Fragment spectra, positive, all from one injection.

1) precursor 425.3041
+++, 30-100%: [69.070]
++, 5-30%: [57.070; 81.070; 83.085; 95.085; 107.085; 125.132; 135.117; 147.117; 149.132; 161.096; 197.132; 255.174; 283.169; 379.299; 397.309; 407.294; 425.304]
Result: Composition C28H41O3+; not identified further. Estimated probability 0.99. Eluted at 518 s.
Assigned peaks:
  57.070: C4H9+
  69.070: C5H9+
  81.070: C6H9+
  83.085: C6H11+
  95.085: C7H11+
  107.085: C8H11+
  125.132: C9H17+
  135.117: C10H15+
  147.117: C11H15+
  149.132: C11H17+
  161.096: C11H13O+
  197.132: C15H17+
  255.174: C18H23O+
  283.169: C19H23O2+
  379.299: C27H39O+ loss of CH2O2
  397.309: C27H41O2+ loss of CO
  407.294: C28H39O2+ loss of H2O
  425.304: C28H41O3+ (precursor)

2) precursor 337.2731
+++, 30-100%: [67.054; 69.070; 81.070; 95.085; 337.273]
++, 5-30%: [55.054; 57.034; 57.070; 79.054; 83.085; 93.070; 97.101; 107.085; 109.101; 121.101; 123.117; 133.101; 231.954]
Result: Composition C21H37O3+; not identified further. Estimated probability 1.00. Eluted at 518 s.
Assigned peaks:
  55.054: C4H7+
  57.034: C3H5O+
  57.070: C4H9+
  67.054: C5H7+
  69.070: C5H9+
  79.054: C6H7+
  81.070: C6H9+
  83.085: C6H11+
  93.070: C7H9+
  95.085: C7H11+
  97.101: C7H13+
  107.085: C8H11+
  109.101: C8H13+
  123.117: C9H15+
  133.101: C10H13+
  337.273: C21H37O3+ (precursor)

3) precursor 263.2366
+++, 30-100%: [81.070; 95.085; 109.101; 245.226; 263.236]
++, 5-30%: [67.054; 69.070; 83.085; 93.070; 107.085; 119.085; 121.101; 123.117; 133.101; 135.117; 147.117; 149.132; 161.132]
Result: Composition C18H31O+; not identified further. Class: Fatty Acyls. May be an in-source fragment. Estimated probability 1.00. Eluted at 519 s.
Assigned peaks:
  67.054: C5H7+
  69.070: C5H9+
  81.070: C6H9+
  83.085: C6H11+
  93.070: C7H9+
  95.085: C7H11+
  107.085: C8H11+
  109.101: C8H13+
  119.085: C9H11+
  123.117: C9H15+
  133.101: C10H13+
  135.117: C10H15+
  147.117: C11H15+
  149.132: C11H17+
  161.132: C12H17+
  245.226: C18H29+ loss of H2O
  263.236: C18H31O+ (precursor)

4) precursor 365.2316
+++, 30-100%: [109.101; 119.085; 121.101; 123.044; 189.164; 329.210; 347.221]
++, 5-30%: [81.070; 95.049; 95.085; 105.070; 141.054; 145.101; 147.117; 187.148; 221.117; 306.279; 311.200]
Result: Composition C21H33O5+; not identified further. Estimated probability 1.00. Eluted at 522 s.
Assigned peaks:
  81.070: C6H9+
  95.049: C6H7O+
  95.085: C7H11+
  105.070: C8H9+
  109.101: C8H13+
  119.085: C9H11+
  123.044: C7H7O2+
  141.054: C7H9O3+
  145.101: C11H13+
  147.117: C11H15+
  187.148: C14H19+
  189.164: C14H21+
  221.117: C13H17O3+
  311.200: C21H27O2+ loss of 3 H2O
  329.210: C21H29O3+ loss of 2 H2O
  347.221: C21H31O4+ loss of H2O

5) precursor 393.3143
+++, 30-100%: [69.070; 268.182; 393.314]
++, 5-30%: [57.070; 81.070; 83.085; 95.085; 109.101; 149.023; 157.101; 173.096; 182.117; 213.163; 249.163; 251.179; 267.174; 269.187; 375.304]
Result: Composition C28H41O+; not identified further. Estimated probability 0.95. Eluted at 523 s.
Assigned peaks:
  57.070: C4H9+
  69.070: C5H9+
  81.070: C6H9+
  83.085: C6H11+
  95.085: C7H11+
  109.101: C8H13+
  157.101: C12H13+
  173.096: C12H13O+
  213.163: C16H21+
  249.163: C19H21+
  251.179: C19H23+
  267.174: C19H23O+
  268.182: C19H24O+•
  375.304: C28H39+ loss of H2O
  393.314: C28H41O+ (precursor)

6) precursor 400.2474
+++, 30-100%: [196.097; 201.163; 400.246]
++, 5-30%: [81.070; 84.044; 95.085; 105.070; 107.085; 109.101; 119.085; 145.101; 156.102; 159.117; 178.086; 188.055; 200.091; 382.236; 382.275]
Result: Formula C24H33NO4, ion [M+H]+. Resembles Altersetin (CC=CC=CC1C=CC2CC(C)CCC2C1(C)C(O)=C1C(=O)C(C(C)O)N=C1O) but not peak for peak; possibly an isomer. Could also be CC=CC=CC1C=CC2CC(C)CCC2C1(C)C(=O)c1c(O)[nH]c(C(C)O)c1O. Eluted at 523 s.
Assigned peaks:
  81.070: C6H9+
  84.044: C4H6NO+
  95.085: C7H11+
  105.070: C8H9+
  107.085: C8H11+
  109.101: C8H13+
  119.085: C9H11+
  145.101: C11H13+
  159.117: C12H15+
  178.086: C10H12NO2+
  196.097: C10H14NO3+
  201.163: C15H21+
  400.246: C24H34NO4+ (precursor)

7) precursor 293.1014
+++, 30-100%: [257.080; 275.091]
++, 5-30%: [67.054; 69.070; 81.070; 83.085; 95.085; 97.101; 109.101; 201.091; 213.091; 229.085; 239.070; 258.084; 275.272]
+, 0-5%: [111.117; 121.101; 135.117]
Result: C15H16O6, [M+H]+: Altenuene or an isomer (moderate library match). COc1cc(O)c2c(c1)C1=CC(O)C(O)CC1(C)OC2=O. Eluted at 523 s.
Assigned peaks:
  201.091: C13H13O2+ loss of C2H4O4
  213.091: C14H13O2+ loss of CH4O4
  229.085: C14H13O3+ loss of CH2O2 + H2O
  239.070: C15H11O3+ loss of 3 H2O
  257.080: C15H13O4+ loss of 2 H2O
  275.091: C15H15O5+ loss of H2O

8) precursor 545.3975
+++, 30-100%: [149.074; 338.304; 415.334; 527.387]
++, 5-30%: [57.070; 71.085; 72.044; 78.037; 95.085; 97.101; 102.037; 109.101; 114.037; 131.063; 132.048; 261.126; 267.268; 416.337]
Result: Likely formula C29H56N2O5S ([M+H]+, ion C29H57N2O5S+). Estimated probability 0.96. Eluted at 523 s.
Possible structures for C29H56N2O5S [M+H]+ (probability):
  CCCCCCCCCCCCCCCCCC(=O)SCCNC(=O)CCNC(=O)C(O)C(C)(C)CO (in silico): 0.21
  something else: 0.79
Assigned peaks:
  57.070: C4H9+
  71.085: C5H11+
  72.044: C3H6NO+
  78.037: C2H8NS+
  95.085: C7H11+
  97.101: C7H13+
  102.037: C4H8NS+
  109.101: C8H13+
  114.037: C5H8NS+
  131.063: C5H11N2S+
  132.048: C5H10NOS+
  149.074: C5H13N2OS+
  267.268: C18H35O+
  338.304: C21H40NO2+
  415.334: C23H47N2O2S+
  527.387: C29H55N2O4S+ loss of H2O

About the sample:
Species: Alternaria
MS platform: Q Exactive
Study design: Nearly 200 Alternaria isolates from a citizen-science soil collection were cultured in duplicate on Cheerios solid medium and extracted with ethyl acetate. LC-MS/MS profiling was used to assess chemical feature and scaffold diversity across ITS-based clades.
Extract: ethyl acetate
Method: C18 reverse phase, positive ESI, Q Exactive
Time: 3 weeks
Material: fungal culture extract
Project: Chemical and Genetic Fungal Diversity
MassIVE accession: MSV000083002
